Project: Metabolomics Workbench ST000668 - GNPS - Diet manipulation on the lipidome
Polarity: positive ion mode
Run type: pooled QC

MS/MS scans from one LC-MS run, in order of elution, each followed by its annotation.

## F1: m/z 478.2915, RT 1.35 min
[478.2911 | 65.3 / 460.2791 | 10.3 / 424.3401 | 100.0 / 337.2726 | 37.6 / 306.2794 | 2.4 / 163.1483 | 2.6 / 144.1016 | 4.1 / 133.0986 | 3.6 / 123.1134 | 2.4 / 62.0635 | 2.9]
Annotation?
LPE 18:2, C23H44NO7P, [M+H]+; lysophosphatidylethanolamine by its class-specific fragments. Double-bond position and branching are not determined.

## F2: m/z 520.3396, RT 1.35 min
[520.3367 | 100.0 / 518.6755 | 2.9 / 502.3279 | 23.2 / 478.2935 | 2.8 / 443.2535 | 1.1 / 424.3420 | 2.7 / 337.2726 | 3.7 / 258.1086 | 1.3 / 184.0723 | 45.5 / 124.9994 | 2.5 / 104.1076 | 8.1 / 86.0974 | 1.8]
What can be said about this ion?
Fragments are those of a lysophosphatidylcholine. Mass fits LPC 18:2, C26H50NO7P, as [M+H]+.

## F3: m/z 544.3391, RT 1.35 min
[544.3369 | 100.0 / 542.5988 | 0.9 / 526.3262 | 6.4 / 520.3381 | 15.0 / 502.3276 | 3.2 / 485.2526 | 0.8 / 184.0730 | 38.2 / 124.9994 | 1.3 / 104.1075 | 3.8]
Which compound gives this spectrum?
lysophosphatidylcholine; LPC 20:4; C28H50NO7P; [M+H]+. Double-bond position and branching are not determined.

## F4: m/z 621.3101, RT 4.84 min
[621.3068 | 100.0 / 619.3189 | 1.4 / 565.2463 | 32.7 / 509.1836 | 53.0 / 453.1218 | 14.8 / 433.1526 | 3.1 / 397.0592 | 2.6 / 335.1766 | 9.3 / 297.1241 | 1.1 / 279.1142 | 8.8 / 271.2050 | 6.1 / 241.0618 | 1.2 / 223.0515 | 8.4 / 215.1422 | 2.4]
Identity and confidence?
Likely formula C33H50O7P2 ([M+H]+, ion C33H51O7P2+). Class: Benzene and substituted derivatives. (p = 0.94).
Candidates for C33H50O7P2 [M+H]+, with the chance of each: CC(C)(C)c1ccc(OP2OCC3(CO2)COP(=O)(Oc2ccc(C(C)(C)C)cc2C(C)(C)C)OC3)c(C(C)(C)C)c1 (30%); CC(C)(C)c1ccc(OP2(=O)OCC3(CO2)COP(=O)(c2ccc(C(C)(C)C)cc2C(C)(C)C)OC3)c(C(C)(C)C)c1 (in silico) (4%); something else (66%)

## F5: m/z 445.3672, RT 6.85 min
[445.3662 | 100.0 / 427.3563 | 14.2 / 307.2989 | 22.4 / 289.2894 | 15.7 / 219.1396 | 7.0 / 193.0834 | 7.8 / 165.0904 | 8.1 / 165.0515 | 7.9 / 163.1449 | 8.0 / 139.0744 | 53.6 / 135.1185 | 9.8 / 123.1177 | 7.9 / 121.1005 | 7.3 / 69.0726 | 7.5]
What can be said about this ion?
The ion is C29H49O3+. (p = 0.98)

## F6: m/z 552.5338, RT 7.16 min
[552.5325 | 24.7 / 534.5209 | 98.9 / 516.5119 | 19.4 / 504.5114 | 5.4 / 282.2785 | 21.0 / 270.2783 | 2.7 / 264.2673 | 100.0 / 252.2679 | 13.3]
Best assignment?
Fragments are those of a ceramide. Mass fits Cer 18:1;O2/17:0, C35H69NO3, as [M+H]+.

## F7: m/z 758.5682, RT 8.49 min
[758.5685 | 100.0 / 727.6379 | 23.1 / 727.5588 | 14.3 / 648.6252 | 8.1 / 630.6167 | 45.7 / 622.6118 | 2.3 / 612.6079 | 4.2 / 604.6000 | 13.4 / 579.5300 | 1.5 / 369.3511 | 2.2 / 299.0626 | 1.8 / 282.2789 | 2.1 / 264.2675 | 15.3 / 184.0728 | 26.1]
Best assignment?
Fragments are those of a phosphatidylcholine. Mass fits PC 34:2, C42H80NO8P, as [M+H]+.

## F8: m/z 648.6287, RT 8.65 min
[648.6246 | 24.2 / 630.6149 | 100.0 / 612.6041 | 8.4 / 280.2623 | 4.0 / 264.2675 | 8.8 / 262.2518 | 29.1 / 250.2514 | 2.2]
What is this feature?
The ion is C42H82NO3+. Class: Sphingolipids. (p = 1.00)

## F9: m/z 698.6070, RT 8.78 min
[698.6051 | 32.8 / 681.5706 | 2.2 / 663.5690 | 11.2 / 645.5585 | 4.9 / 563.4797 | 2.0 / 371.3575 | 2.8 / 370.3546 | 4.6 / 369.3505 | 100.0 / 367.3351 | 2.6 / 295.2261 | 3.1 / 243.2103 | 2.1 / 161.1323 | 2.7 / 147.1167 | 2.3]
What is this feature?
Likely formula C45H76O4 ([M+NH4]+, ion C45H80NO4+). Class: Steroids and steroid derivatives. (p = 0.97)

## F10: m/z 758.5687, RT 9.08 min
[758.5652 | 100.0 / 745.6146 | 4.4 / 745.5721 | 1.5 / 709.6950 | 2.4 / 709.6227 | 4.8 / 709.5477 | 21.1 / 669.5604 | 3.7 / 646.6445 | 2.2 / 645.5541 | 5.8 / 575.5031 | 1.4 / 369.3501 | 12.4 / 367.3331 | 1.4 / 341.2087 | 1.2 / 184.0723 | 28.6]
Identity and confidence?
phosphatidylcholine; PC 34:2; C42H80NO8P; [M+H]+.

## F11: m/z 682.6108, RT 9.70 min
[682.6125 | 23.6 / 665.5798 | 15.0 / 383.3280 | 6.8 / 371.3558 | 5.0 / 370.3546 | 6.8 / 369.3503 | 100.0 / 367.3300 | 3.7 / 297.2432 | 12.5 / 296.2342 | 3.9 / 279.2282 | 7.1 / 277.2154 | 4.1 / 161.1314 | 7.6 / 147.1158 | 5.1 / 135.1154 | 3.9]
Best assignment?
Lipid CE 18:2;O (C45H76O3, [M+NH4]+); chains and positions are not fixed. (p = 0.96)

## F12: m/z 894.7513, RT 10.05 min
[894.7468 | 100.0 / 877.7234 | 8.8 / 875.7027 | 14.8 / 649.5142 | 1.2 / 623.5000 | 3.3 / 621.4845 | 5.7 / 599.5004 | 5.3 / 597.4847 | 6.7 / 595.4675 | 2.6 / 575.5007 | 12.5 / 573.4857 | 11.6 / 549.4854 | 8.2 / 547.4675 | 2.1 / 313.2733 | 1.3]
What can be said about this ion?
[M+NH4]+ of TG 54:7, C57H96O6 (rule-based lipid annotation).

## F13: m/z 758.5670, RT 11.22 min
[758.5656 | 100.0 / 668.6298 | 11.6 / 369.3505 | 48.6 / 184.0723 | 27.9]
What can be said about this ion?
Lipid: PC 34:2 (C42H80NO8P, [M+H]+).

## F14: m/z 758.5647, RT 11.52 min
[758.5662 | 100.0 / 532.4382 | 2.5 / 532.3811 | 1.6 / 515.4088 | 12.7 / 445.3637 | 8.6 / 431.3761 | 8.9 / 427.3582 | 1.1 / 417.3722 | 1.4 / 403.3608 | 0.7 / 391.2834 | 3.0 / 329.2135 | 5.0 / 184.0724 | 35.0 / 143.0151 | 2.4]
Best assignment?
PC 34:2, C42H80NO8P, [M+H]+; phosphatidylcholine by its class-specific fragments.
